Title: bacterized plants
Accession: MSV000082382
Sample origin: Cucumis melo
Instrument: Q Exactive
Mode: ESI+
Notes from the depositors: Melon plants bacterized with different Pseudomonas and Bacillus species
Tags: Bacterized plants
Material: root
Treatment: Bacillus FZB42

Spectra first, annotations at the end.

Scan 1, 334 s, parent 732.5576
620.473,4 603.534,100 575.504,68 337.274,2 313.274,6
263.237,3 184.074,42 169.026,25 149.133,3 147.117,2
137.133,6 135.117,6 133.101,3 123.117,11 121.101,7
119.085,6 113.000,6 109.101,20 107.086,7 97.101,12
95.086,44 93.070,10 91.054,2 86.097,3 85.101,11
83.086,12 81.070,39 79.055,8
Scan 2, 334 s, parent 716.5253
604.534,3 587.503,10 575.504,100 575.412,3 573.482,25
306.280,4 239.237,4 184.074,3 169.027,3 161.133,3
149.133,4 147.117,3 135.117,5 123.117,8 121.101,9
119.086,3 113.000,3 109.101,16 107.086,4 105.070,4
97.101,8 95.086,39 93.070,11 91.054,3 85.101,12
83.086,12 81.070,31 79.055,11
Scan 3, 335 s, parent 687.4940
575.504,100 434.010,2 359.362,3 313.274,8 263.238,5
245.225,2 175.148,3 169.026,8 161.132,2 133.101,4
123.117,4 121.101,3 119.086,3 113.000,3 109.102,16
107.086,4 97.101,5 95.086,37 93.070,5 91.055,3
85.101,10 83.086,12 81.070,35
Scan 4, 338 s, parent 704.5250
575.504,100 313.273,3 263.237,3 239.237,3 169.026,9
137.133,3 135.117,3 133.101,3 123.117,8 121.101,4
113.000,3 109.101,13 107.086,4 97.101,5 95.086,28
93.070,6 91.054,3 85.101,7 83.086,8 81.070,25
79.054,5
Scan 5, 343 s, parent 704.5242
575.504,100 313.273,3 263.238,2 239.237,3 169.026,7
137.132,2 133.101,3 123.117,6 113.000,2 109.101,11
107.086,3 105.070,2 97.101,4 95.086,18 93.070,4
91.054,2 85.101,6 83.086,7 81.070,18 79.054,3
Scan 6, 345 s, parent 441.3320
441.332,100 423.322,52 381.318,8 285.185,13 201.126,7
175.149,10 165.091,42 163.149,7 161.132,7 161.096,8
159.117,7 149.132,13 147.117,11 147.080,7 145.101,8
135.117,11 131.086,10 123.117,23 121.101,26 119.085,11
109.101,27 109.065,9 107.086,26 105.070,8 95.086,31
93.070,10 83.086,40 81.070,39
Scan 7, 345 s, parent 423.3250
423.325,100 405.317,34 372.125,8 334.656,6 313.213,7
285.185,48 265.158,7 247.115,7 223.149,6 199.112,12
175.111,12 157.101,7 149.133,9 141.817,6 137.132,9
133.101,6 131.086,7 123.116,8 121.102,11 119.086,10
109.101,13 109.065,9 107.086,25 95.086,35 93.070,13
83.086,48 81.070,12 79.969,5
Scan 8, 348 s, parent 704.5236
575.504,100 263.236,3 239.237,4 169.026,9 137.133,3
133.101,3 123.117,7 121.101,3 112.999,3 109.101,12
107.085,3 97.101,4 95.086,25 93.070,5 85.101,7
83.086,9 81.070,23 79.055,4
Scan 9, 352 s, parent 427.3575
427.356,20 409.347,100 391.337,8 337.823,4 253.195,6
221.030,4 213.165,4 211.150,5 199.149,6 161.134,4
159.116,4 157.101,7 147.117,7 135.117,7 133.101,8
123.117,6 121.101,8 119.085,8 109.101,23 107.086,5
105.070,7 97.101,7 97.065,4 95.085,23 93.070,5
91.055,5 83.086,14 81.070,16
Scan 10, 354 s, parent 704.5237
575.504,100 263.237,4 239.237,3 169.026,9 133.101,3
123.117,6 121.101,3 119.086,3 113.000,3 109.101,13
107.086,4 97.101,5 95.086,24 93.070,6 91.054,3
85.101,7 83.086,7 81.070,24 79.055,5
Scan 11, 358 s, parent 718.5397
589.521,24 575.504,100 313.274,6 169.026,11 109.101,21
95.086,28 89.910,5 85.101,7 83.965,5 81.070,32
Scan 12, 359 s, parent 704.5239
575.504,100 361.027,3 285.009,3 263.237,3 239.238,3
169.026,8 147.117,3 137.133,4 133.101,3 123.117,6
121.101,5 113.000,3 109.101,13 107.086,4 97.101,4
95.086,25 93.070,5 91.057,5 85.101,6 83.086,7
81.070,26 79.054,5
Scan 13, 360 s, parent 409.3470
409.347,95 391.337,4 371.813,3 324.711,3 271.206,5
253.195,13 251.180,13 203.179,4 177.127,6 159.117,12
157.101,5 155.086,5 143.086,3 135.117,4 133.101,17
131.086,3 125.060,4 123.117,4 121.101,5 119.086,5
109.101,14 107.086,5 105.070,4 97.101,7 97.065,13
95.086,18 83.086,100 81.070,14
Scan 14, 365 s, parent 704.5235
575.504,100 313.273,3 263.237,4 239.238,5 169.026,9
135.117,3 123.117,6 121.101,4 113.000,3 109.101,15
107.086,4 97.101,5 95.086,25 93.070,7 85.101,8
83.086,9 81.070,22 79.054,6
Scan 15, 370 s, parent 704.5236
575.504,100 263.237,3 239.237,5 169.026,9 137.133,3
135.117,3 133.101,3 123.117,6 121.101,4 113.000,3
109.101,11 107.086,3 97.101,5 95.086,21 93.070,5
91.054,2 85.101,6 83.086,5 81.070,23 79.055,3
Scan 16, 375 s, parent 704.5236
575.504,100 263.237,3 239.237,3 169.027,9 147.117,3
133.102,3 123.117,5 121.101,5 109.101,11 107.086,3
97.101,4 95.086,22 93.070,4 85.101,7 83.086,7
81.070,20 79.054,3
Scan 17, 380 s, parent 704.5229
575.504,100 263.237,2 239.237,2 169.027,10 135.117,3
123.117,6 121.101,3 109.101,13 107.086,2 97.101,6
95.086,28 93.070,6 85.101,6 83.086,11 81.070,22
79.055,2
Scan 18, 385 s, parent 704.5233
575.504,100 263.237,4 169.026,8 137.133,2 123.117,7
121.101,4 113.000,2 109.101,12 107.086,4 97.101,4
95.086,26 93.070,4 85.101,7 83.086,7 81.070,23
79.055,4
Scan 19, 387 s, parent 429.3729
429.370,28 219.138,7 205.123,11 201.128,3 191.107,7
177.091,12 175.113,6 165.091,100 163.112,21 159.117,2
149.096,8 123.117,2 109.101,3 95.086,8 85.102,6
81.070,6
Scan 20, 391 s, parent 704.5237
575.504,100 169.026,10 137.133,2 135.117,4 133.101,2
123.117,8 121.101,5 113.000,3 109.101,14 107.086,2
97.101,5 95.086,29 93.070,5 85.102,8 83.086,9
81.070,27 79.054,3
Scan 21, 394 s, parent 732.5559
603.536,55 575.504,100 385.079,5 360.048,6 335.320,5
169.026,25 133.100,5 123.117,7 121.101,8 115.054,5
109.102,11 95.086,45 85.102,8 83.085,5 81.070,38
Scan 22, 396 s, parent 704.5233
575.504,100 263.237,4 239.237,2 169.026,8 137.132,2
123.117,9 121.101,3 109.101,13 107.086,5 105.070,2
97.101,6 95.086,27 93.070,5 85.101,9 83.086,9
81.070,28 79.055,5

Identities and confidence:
1 (732.5576): The ion is C40H79NO8P+. Likely class: Glycerophospholipids. Confidence 0.98.
2 (716.5253): phosphatidylethanolamine; PE 34:2; C39H74NO8P; [M+H]+.
3 (687.4940): Likely formula C38H71O8P ([M+H]+, ion C38H72O8P+). Likely class: Glycerophospholipids.
Structure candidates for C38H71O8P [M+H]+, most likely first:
- CCCCCC=CCC=CCCCCCCCC(=O)OC(COC(=O)CCCCCCCCCCCCCCC)COP(=O)(O)OC (30%)
- CCCCCC=CCC=CCCCCCCCC(=O)OCC(COP(=O)(O)OC)OC(=O)CCCCCCCCCCCCCCC (in silico) (5%)
- other (65%)
4 (704.5250): The ion is C38H75NO8P+. Likely class: Glycerophospholipids. Confidence 1.00.
5 (704.5242): The ion is C38H75NO8P+. Likely class: Glycerophospholipids. Confidence 1.00.
6 (441.3320): Assigned ions: 423.322 C24H43N2O4+, 165.091 C10H13O2+, 109.101 C8H13+, 95.086 C7H11+, 83.086 C6H11+, 81.070 C6H9+. Level 4: C24H44N2O5 | [M+H]+.
7 (423.3250): Assigned ions: 405.317 C29H41O+, 285.185 C19H25O2+, 107.086 C8H11+, 95.086 C7H11+, 93.070 C7H9+, 83.086 C6H11+. The ion is C29H43O2+. Likely class: Steroids and steroid derivatives. Confidence 0.94.
8 (704.5236): The ion is C38H75NO8P+. Likely class: Glycerophospholipids. Confidence 1.00.
9 (427.3575): Peaks explained: 409.347 C29H45O+, 109.101 C8H13+, 95.085 C7H11+, 81.070 C6H9+. The ion is C29H47O2+. Likely class: Steroids and steroid derivatives. Confidence 0.99.
10 (704.5237): The ion is C38H75NO8P+. Likely class: Glycerophospholipids.
11 (718.5397): The ion is C39H77NO8P+. Likely class: Glycerophospholipids.
12 (704.5239): The ion is C38H75NO8P+. Likely class: Glycerophospholipids.
13 (409.3470): The ion is C29H45O+. Likely class: Steroids and steroid derivatives.
14 (704.5235): The ion is C38H75NO8P+. Likely class: Glycerophospholipids.
15 (704.5236): The ion is C38H75NO8P+. Likely class: Glycerophospholipids. Confidence 1.00.
16 (704.5236): Fragments: 575.504 C37H67O4+, 95.086 C7H11+. The ion is C38H75NO8P+. Likely class: Glycerophospholipids. Confidence 1.00.
17 (704.5229): The ion is C38H75NO8P+. Likely class: Glycerophospholipids. Confidence 1.00.
18 (704.5233): The ion is C38H75NO8P+. Likely class: Glycerophospholipids. Confidence 1.00.
19 (429.3729): The ion is C29H49O2+. Likely class: Prenol lipids.
20 (704.5237): The ion is C38H75NO8P+. Likely class: Glycerophospholipids.
21 (732.5559): The ion is C40H79NO8P+. Likely class: Glycerophospholipids.
22 (704.5233): Fragment formulas: 575.504 C37H67O4+, 95.086 C7H11+, 81.070 C6H9+. The ion is C38H75NO8P+. Likely class: Glycerophospholipids. Confidence 1.00.
